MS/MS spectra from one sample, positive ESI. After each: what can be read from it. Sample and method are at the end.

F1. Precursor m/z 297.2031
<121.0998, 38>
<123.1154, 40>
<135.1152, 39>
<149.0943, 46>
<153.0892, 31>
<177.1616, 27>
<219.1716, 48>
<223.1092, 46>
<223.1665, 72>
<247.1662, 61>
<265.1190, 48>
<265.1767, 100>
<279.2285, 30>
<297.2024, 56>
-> Ion formula C17H29O4+; adduct and structure open. Confidence 0.92. RT 568 s.
Annotated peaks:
121.0998: C9H13+
123.1154: C9H15+
135.1152: C10H15+
149.0943: C10H13O+
153.0892: C9H13O2+
177.1616: C13H21+
219.1716: C15H23O+ (C2H6O3 lost)
223.1665: C14H23O2+ (C3H6O2 lost)
247.1662: C16H23O2+ (CH6O2 lost)
265.1767: C16H25O3+ (CH4O lost)
297.2024: precursor

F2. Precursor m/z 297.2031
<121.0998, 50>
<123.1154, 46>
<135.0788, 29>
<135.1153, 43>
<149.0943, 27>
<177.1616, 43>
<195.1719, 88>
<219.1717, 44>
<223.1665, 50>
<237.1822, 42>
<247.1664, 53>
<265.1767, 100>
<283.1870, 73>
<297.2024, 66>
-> Ion formula C17H29O4+; adduct and structure open. Confidence 0.91. RT 575 s.
Annotated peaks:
121.0998: C9H13+
123.1154: C9H15+
135.0788: C9H11O+
135.1153: C10H15+
149.0943: C10H13O+
177.1616: C13H21+
195.1719: C13H23O+
219.1717: C15H23O+ (C2H6O3 lost)
223.1665: C14H23O2+ (C3H6O2 lost)
237.1822: C15H25O2+ (C2H4O2 lost)
247.1664: C16H23O2+ (CH6O2 lost)
265.1767: C16H25O3+ (CH4O lost)
283.1870: C16H27O4+ (CH2 lost)
297.2024: precursor

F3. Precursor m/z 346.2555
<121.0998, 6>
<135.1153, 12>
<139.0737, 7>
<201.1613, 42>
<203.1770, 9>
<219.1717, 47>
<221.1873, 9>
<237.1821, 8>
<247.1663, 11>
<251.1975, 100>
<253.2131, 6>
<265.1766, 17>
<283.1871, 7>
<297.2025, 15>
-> Ion formula C18H36NO5+; adduct and structure open. Confidence 1.00. RT 562 s.
Annotated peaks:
121.0998: C9H13+
135.1153: C10H15+
139.0737: C8H11O2+
201.1613: C15H21+
203.1770: C15H23+
219.1717: C15H23O+
221.1873: C15H25O+
237.1821: C15H25O2+
247.1663: C16H23O2+ (C2H13NO3 lost)
251.1975: C16H27O2+ (C2H9NO3 lost)
253.2131: C16H29O2+ (C2H7NO3 lost)
265.1766: C16H25O3+ (C2H11NO2 lost)
283.1871: C16H27O4+ (C2H9NO lost)
297.2025: C17H29O4+ (CH7NO lost)

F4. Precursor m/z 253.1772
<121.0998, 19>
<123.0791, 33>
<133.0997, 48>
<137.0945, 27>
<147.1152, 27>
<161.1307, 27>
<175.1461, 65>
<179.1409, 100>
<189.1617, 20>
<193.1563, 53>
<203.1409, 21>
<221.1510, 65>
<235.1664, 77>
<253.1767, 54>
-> Ion formula C15H25O3+; adduct and structure open. Confidence 1.00. RT 552 s.
Annotated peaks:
121.0998: C9H13+
123.0791: C8H11O+
133.0997: C10H13+
137.0945: C9H13O+
147.1152: C11H15+
161.1307: C12H17+ (C3H8O3 lost)
175.1461: C13H19+ (C2H6O3 lost)
179.1409: C12H19O+ (C3H6O2 lost)
189.1617: C14H21+ (CH2O2 + H2O lost)
193.1563: C13H21O+ (C2H4O2 lost)
203.1409: C14H19O+ (CH6O2 lost)
221.1510: C14H21O2+ (CH4O lost)
235.1664: C15H23O2+ (H2O lost)
253.1767: precursor

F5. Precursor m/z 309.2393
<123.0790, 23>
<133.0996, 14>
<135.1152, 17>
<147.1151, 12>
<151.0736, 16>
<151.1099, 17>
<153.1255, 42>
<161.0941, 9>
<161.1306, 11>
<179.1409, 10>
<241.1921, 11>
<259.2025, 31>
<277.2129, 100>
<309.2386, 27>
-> Ion formula C19H33O3+; adduct and structure open. Likely class: Fatty Acyls. Confidence 1.00. RT 577 s.
Annotated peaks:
123.0790: C8H11O+
133.0996: C10H13+
135.1152: C10H15+
147.1151: C11H15+
151.0736: C9H11O2+
151.1099: C10H15O+
153.1255: C10H17O+
161.0941: C11H13O+
161.1306: C12H17+
179.1409: C12H19O+
241.1921: C18H25+ (CH8O3 lost)
259.2025: C18H27O+ (CH6O2 lost)
277.2129: C18H29O2+ (CH4O lost)
309.2386: precursor

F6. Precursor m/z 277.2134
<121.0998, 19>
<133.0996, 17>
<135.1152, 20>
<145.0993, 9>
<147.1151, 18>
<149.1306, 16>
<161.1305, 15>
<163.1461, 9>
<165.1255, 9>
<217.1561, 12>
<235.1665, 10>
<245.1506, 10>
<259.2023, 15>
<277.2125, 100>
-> Ion formula C18H29O2+; adduct and structure open. Confidence 1.00. RT 584 s.
Annotated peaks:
121.0998: C9H13+
133.0996: C10H13+
135.1152: C10H15+
145.0993: C11H13+
147.1151: C11H15+
149.1306: C11H17+
161.1305: C12H17+
163.1461: C12H19+
165.1255: C11H17O+
217.1561: C15H21O+ (C3H8O lost)
235.1665: C15H23O2+ (C3H6 lost)
259.2023: C18H27O+ (H2O lost)
277.2125: precursor

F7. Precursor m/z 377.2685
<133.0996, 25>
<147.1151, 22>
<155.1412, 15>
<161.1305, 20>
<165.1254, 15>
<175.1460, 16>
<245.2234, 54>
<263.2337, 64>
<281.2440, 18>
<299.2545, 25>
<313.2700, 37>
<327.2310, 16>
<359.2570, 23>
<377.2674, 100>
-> Ion C20H41O4S+; neutral C20H40O4S, RDBE 1; structure open. RT 563 s.
Annotated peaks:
133.0996: C10H13+
147.1151: C11H15+
155.1412: C10H19O+
161.1305: C12H17+
165.1254: C11H17O+
175.1460: C13H19+
245.2234: C18H29+
263.2337: C18H31O+
281.2440: C18H33O2+ (C2H8O2S lost)
299.2545: C18H35O3+ (C2H6OS lost)
313.2700: C19H37O3+ (CH4OS lost)
327.2310: C19H35O2S+ (CH6O2 lost)
359.2570: C20H39O3S+ (H2O lost)
377.2674: precursor

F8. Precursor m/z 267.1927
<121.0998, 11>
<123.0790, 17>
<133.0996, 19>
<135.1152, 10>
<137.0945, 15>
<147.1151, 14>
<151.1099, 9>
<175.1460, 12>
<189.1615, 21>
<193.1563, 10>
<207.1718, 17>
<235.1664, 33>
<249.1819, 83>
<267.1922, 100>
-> Ion formula C16H27O3+; adduct and structure open. Confidence 1.00. RT 554 s.
Annotated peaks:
121.0998: C9H13+
123.0790: C8H11O+
133.0996: C10H13+
135.1152: C10H15+
137.0945: C9H13O+
147.1151: C11H15+
151.1099: C10H15O+
175.1460: C13H19+ (C3H8O3 lost)
189.1615: C14H21+ (C2H6O3 lost)
193.1563: C13H21O+ (C3H6O2 lost)
207.1718: C14H23O+ (C2H4O2 lost)
235.1664: C15H23O2+ (CH4O lost)
249.1819: C16H25O2+ (H2O lost)
267.1922: precursor

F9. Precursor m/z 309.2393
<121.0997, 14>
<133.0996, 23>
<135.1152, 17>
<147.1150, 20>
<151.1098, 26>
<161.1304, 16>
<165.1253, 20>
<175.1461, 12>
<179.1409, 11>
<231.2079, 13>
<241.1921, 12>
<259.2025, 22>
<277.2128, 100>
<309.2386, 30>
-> Ion formula C19H33O3+; adduct and structure open. Likely class: Fatty Acyls. Confidence 1.00. RT 584 s.
Annotated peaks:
121.0997: C9H13+
133.0996: C10H13+
135.1152: C10H15+
147.1150: C11H15+
151.1098: C10H15O+
161.1304: C12H17+
165.1253: C11H17O+
175.1461: C13H19+
179.1409: C12H19O+
231.2079: C17H27+ (C2H6O3 lost)
241.1921: C18H25+ (CH8O3 lost)
259.2025: C18H27O+ (CH6O2 lost)
277.2128: C18H29O2+ (CH4O lost)
309.2386: precursor

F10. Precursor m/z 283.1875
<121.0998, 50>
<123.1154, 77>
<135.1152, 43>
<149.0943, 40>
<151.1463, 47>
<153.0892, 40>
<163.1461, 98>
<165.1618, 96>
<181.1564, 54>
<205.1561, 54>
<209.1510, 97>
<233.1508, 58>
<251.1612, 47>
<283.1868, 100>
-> Ion C16H27O4+, likely [M+H]+ of C16H26O4; structure open. Confidence 0.84. RT 555 s.
Annotated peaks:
121.0998: C9H13+
123.1154: C9H15+
135.1152: C10H15+
149.0943: C10H13O+
151.1463: C11H19+
153.0892: C9H13O2+
163.1461: C12H19+
165.1618: C12H21+
181.1564: C12H21O+
205.1561: C14H21O+ (C2H6O3 lost)
209.1510: C13H21O2+ (C3H6O2 lost)
233.1508: C15H21O2+ (CH6O2 lost)
251.1612: C15H23O3+ (CH4O lost)
283.1868: precursor

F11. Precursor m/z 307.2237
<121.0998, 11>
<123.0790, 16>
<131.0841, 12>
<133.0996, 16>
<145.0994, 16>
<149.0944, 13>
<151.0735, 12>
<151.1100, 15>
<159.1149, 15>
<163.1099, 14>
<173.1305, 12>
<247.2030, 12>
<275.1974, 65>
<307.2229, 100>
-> Ion formula C19H31O3+; adduct and structure open. Possibly formed in the source. Confidence 1.00. RT 564 s.
Annotated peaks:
121.0998: C9H13+
123.0790: C8H11O+
131.0841: C10H11+
133.0996: C10H13+
145.0994: C11H13+
149.0944: C10H13O+
151.0735: C9H11O2+
151.1100: C10H15O+
159.1149: C12H15+
163.1099: C11H15O+
173.1305: C13H17+
247.2030: C17H27O+ (C2H4O2 lost)
275.1974: C18H27O2+ (CH4O lost)
307.2229: precursor

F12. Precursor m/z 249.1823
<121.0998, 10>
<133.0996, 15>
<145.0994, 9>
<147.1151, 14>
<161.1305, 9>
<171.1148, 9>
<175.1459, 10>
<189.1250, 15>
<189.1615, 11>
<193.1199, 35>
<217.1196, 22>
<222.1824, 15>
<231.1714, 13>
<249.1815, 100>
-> Ion formula C16H25O2+; adduct and structure open. Confidence 1.00. RT 567 s.
Annotated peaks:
121.0998: C9H13+
133.0996: C10H13+
145.0994: C11H13+
147.1151: C11H15+
161.1305: C12H17+ (C4H8O2 lost)
171.1148: C13H15+ (C3H10O2 lost)
175.1459: C13H19+ (C3H6O2 lost)
189.1250: C13H17O+ (C3H8O lost)
189.1615: C14H21+ (C2H4O2 lost)
193.1199: C12H17O2+ (C4H8 lost)
231.1714: C16H23O+ (H2O lost)
249.1815: precursor

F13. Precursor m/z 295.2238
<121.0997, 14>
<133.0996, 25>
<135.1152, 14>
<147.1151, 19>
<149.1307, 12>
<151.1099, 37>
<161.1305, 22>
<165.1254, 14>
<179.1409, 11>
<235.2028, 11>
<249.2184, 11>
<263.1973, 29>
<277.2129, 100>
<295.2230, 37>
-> Ion formula C18H31O3+; adduct and structure open. Confidence 1.00. RT 587 s.
Annotated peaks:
121.0997: C9H13+
133.0996: C10H13+
135.1152: C10H15+
147.1151: C11H15+
149.1307: C11H17+
151.1099: C10H15O+
161.1305: C12H17+
165.1254: C11H17O+
179.1409: C12H19O+
235.2028: C16H27O+ (C2H4O2 lost)
249.2184: C17H29O+ (CH2O2 lost)
263.1973: C17H27O2+ (CH4O lost)
277.2129: C18H29O2+ (H2O lost)
295.2230: precursor

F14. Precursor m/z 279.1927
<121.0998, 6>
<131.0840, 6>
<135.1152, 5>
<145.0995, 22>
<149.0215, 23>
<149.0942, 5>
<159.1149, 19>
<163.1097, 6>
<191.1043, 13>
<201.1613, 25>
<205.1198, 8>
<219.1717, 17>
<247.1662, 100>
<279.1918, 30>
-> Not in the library, but it fragments like Methyl jasmonate (CCC=CCC1C(=O)CCC1CC(=O)OC) offset by +54.0470 = +C4H6. So [M+H]+ of C17H26O3. Treat the relationship as a lead only. RT 571 s.
Annotated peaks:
121.0998: C9H13+
131.0840: C10H11+
135.1152: C10H15+
145.0995: C11H13+
149.0942: C10H13O+
159.1149: C12H15+
163.1097: C11H15O+
191.1043: C12H15O2+ (C5H12O lost)
201.1613: C15H21+ (C2H6O3 lost)
205.1198: C13H17O2+ (C4H10O lost)
219.1717: C15H23O+ (C2H4O2 lost)
247.1662: C16H23O2+ (CH4O lost)
279.1918: precursor

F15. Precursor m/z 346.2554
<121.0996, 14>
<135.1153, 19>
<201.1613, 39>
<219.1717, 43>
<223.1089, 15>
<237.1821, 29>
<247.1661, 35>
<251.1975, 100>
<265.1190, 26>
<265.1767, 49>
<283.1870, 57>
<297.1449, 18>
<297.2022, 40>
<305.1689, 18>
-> Ion C18H36NO5+, likely [M+NH4]+ of C18H32O5; structure open. Confidence 0.96. RT 569 s.
Annotated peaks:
121.0996: C9H13+
135.1153: C10H15+
201.1613: C15H21+
219.1717: C15H23O+
237.1821: C15H25O2+
247.1661: C16H23O2+ (C2H13NO3 lost)
251.1975: C16H27O2+ (C2H9NO3 lost)
265.1767: C16H25O3+ (C2H11NO2 lost)
283.1870: C16H27O4+ (C2H9NO lost)
297.2022: C17H29O4+ (CH7NO lost)

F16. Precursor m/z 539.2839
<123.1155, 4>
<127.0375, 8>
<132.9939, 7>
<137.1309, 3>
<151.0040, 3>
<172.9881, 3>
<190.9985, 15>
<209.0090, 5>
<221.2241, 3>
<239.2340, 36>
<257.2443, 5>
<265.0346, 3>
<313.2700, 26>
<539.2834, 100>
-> Ion formula C25H47O10S+; adduct and structure open. Another ion of the same compound would help confirm this. Confidence 0.93. RT 559 s.
Annotated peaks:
123.1155: C9H15+
127.0375: C6H7O3+
132.9939: C4H5O3S+
137.1309: C10H17+
151.0040: C4H7O4S+
172.9881: C6H5O4S+
190.9985: C6H7O5S+
209.0090: C6H9O6S+
221.2241: C16H29+
239.2340: C16H31O+
257.2443: C16H33O2+
265.0346: C9H13O7S+
313.2700: C19H37O3+
539.2834: precursor

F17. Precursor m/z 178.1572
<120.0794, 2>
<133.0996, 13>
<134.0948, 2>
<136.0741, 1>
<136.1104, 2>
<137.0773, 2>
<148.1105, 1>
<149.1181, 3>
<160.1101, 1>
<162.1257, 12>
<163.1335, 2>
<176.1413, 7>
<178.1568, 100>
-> Ion C12H20N+, likely [M+H]+ of C12H19N; structure open. Likely class: Benzene and substituted derivatives. Confidence 0.98. RT 587 s.
Annotated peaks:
120.0794: C8H10N+ (C4H10 lost)
133.0996: C10H13+ (C2H7N lost)
134.0948: C9H12N+ (C3H8 lost)
136.1104: C9H14N+ (C3H6 lost)
148.1105: C10H14N+ (C2H6 lost)
149.1181: C10H15N+•
162.1257: C11H16N+ (CH4 lost)
163.1335: C11H17N+•
178.1568: precursor
Ranked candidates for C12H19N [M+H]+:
31% 2,6-Diisopropylaniline, CC(C)c1cccc(C(C)C)c1N
69% something else

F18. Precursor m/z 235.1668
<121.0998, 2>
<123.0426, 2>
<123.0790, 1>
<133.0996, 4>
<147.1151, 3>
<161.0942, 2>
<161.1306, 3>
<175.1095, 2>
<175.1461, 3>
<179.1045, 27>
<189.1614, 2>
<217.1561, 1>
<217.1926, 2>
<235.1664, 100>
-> Ion formula C15H23O2+; adduct and structure open. Confidence 1.00. RT 566 s.
Annotated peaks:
121.0998: C9H13+
123.0426: C7H7O2+
123.0790: C8H11O+
133.0996: C10H13+
147.1151: C11H15+ (C4H8O2 lost)
161.0942: C11H13O+ (C4H10O lost)
161.1306: C12H17+ (C3H6O2 lost)
175.1095: C12H15O+ (C3H8O lost)
175.1461: C13H19+ (C2H4O2 lost)
179.1045: C11H15O2+ (C4H8 lost)
189.1614: C14H21+ (CH2O2 lost)
217.1561: C15H21O+ (H2O lost)
235.1664: precursor

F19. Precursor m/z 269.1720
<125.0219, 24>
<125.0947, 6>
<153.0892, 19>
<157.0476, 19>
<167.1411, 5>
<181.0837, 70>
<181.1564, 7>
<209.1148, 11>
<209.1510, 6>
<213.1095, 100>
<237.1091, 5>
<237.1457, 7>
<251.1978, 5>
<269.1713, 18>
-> Ion formula C15H25O4+; adduct and structure open. Confidence 0.99. RT 552 s.
Annotated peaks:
125.0219: C6H5O3+
125.0947: C8H13O+
153.0892: C9H13O2+
157.0476: C7H9O4+
167.1411: C11H19O+
181.0837: C10H13O3+ (C5H12O lost)
181.1564: C12H21O+ (C3H4O3 lost)
209.1148: C12H17O3+ (C3H8O lost)
209.1510: C13H21O2+ (C2H4O2 lost)
213.1095: C11H17O4+ (C4H8 lost)
237.1457: C14H21O3+ (CH4O lost)
269.1713: precursor

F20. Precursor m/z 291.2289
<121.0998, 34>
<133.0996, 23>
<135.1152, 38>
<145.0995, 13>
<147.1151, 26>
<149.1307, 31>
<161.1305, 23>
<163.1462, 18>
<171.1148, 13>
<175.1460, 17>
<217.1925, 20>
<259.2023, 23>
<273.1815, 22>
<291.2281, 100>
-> Ion formula C19H31O2+; adduct and structure open. Confidence 1.00. RT 586 s.
Annotated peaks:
121.0998: C9H13+
133.0996: C10H13+
135.1152: C10H15+
145.0995: C11H13+
147.1151: C11H15+
149.1307: C11H17+
161.1305: C12H17+
163.1462: C12H19+
175.1460: C13H19+
217.1925: C16H25+ (C3H6O2 lost)
259.2023: C18H27O+ (CH4O lost)
291.2281: precursor

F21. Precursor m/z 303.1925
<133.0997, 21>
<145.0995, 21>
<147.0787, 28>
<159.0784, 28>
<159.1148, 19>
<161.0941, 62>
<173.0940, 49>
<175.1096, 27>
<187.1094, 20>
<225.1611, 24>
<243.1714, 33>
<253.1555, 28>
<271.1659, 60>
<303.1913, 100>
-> Ion formula C19H27O3+; adduct and structure open. Confidence 1.00. RT 572 s.
Annotated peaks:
133.0997: C10H13+
145.0995: C11H13+
147.0787: C10H11O+
159.0784: C11H11O+
159.1148: C12H15+
161.0941: C11H13O+
173.0940: C12H13O+
175.1096: C12H15O+
187.1094: C13H15O+
225.1611: C17H21+ (C2H6O3 lost)
243.1714: C17H23O+ (C2H4O2 lost)
253.1555: C18H21O+ (CH6O2 lost)
271.1659: C18H23O2+ (CH4O lost)
303.1913: precursor

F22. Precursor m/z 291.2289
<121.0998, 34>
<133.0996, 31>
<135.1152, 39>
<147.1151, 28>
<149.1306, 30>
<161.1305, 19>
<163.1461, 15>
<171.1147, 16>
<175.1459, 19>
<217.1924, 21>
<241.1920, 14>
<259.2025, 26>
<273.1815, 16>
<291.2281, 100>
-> Ion formula C19H31O2+; adduct and structure open. Confidence 1.00. RT 571 s.
Annotated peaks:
121.0998: C9H13+
133.0996: C10H13+
135.1152: C10H15+
147.1151: C11H15+
149.1306: C11H17+
161.1305: C12H17+
163.1461: C12H19+
175.1459: C13H19+
217.1924: C16H25+ (C3H6O2 lost)
241.1920: C18H25+ (CH6O2 lost)
259.2025: C18H27O+ (CH4O lost)
291.2281: precursor

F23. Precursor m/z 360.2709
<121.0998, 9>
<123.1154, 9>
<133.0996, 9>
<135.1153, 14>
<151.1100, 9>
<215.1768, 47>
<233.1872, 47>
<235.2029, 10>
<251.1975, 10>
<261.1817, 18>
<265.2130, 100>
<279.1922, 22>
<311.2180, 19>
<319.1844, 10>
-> Ion formula C19H38NO5+; adduct and structure open. Confidence 0.99. RT 582 s.
Annotated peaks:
121.0998: C9H13+
123.1154: C9H15+
133.0996: C10H13+
135.1153: C10H15+
151.1100: C10H15O+
215.1768: C16H23+
233.1872: C16H25O+
235.2029: C16H27O+
251.1975: C16H27O2+
261.1817: C17H25O2+ (C2H13NO3 lost)
265.2130: C17H29O2+ (C2H9NO3 lost)
279.1922: C17H27O3+ (C2H11NO2 lost)
311.2180: C18H31O4+ (CH7NO lost)

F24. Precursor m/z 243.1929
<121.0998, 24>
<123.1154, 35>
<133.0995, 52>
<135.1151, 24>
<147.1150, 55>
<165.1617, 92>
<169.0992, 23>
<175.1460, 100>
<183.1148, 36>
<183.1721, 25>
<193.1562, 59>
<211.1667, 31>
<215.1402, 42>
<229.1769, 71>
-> Ion C14H27O3+, likely [M+H]+ of C14H26O3; structure open. Confidence 0.92. RT 568 s.
Annotated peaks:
121.0998: C9H13+
123.1154: C9H15+
133.0995: C10H13+
147.1150: C11H15+ (C3H12O3 lost)
165.1617: C12H21+ (C2H6O3 lost)
175.1460: C13H19+ (CH8O3 lost)
183.1721: C12H23O+ (C2H4O2 lost)
193.1562: C13H21O+ (CH6O2 lost)
211.1667: C13H23O2+ (CH4O lost)
229.1769: C13H25O3+ (CH2 lost)

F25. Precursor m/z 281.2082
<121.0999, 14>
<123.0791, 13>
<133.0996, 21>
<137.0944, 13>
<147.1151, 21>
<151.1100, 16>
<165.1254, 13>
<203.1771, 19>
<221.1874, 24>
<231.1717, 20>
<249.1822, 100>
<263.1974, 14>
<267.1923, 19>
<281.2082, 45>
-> Ion formula C17H29O3+; adduct and structure open. Confidence 1.00. RT 570 s.
Annotated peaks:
121.0999: C9H13+
123.0791: C8H11O+
133.0996: C10H13+
137.0944: C9H13O+
147.1151: C11H15+
151.1100: C10H15O+
165.1254: C11H17O+
203.1771: C15H23+ (C2H6O3 lost)
221.1874: C15H25O+ (C2H4O2 lost)
231.1717: C16H23O+ (CH6O2 lost)
249.1822: C16H25O2+ (CH4O lost)
263.1974: C17H27O2+ (H2O lost)
267.1923: C16H27O3+ (CH2 lost)
281.2082: precursor

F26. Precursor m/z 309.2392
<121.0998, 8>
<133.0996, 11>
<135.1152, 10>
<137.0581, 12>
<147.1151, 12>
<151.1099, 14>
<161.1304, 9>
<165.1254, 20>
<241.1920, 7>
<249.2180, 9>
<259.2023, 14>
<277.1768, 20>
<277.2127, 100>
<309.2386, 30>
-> Ion formula C19H33O3+; adduct and structure open. Confidence 1.00. RT 590 s.
Annotated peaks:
121.0998: C9H13+
133.0996: C10H13+
135.1152: C10H15+
137.0581: C8H9O2+
147.1151: C11H15+
151.1099: C10H15O+
161.1304: C12H17+
165.1254: C11H17O+
241.1920: C18H25+ (CH8O3 lost)
249.2180: C17H29O+ (C2H4O2 lost)
259.2023: C18H27O+ (CH6O2 lost)
277.2127: C18H29O2+ (CH4O lost)
309.2386: precursor

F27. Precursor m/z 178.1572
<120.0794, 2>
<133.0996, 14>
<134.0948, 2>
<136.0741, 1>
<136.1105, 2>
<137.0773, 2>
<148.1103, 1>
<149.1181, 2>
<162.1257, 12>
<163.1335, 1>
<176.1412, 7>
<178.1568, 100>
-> Ion C12H20N+, likely [M+H]+ of C12H19N; structure open. Likely class: Benzene and substituted derivatives. Confidence 0.98. RT 573 s.
Annotated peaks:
120.0794: C8H10N+ (C4H10 lost)
133.0996: C10H13+ (C2H7N lost)
134.0948: C9H12N+ (C3H8 lost)
136.1105: C9H14N+ (C3H6 lost)
148.1103: C10H14N+ (C2H6 lost)
149.1181: C10H15N+•
162.1257: C11H16N+ (CH4 lost)
178.1568: precursor
Ranked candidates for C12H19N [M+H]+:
31% 2,6-Diisopropylaniline, CC(C)c1cccc(C(C)C)c1N
69% something else

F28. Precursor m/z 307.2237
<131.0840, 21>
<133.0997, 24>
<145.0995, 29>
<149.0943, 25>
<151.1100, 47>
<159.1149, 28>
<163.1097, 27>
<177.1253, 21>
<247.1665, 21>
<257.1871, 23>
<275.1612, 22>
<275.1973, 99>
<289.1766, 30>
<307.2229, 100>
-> Ion formula C19H31O3+; adduct and structure open. Confidence 1.00. RT 558 s.
Annotated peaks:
131.0840: C10H11+
133.0997: C10H13+
145.0995: C11H13+
149.0943: C10H13O+
151.1100: C10H15O+
159.1149: C12H15+
163.1097: C11H15O+
177.1253: C12H17O+
247.1665: C16H23O2+ (C3H8O lost)
257.1871: C18H25O+ (CH6O2 lost)
275.1973: C18H27O2+ (CH4O lost)
307.2229: precursor

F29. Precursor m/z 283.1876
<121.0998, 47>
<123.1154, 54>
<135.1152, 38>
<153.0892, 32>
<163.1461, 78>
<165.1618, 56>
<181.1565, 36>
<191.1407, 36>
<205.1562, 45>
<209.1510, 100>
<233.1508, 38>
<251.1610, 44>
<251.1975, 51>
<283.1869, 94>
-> Ion C16H27O4+, likely [M+H]+ of C16H26O4; structure open. Confidence 0.82. RT 560 s.
Annotated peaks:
121.0998: C9H13+
123.1154: C9H15+
135.1152: C10H15+
153.0892: C9H13O2+
163.1461: C12H19+
165.1618: C12H21+
181.1565: C12H21O+
191.1407: C13H19O+ (C3H8O3 lost)
205.1562: C14H21O+ (C2H6O3 lost)
209.1510: C13H21O2+ (C3H6O2 lost)
233.1508: C15H21O2+ (CH6O2 lost)
251.1610: C15H23O3+ (CH4O lost)
283.1869: precursor

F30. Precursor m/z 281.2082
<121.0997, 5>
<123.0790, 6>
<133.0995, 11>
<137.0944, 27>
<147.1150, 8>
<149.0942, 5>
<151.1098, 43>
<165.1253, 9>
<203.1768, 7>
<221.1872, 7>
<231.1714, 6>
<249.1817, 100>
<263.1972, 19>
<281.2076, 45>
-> Ion formula C17H29O3+; adduct and structure open. Confidence 1.00. RT 588 s.
Annotated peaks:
121.0997: C9H13+
123.0790: C8H11O+
133.0995: C10H13+
137.0944: C9H13O+
147.1150: C11H15+
149.0942: C10H13O+
151.1098: C10H15O+
165.1253: C11H17O+
203.1768: C15H23+ (C2H6O3 lost)
221.1872: C15H25O+ (C2H4O2 lost)
231.1714: C16H23O+ (CH6O2 lost)
249.1817: C16H25O2+ (CH4O lost)
263.1972: C17H27O2+ (H2O lost)
281.2076: precursor

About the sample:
Instrument: Orbitrap Fusion
Preparation in this study: Positive mode LC-MS/MS on an Orbitrap Fusion; MS2 acquisition.
Sample metadata: method: positive mode, MS2, Orbitrap Fusion
Dataset: DOM Interlab-LCMS 2021 - lab20
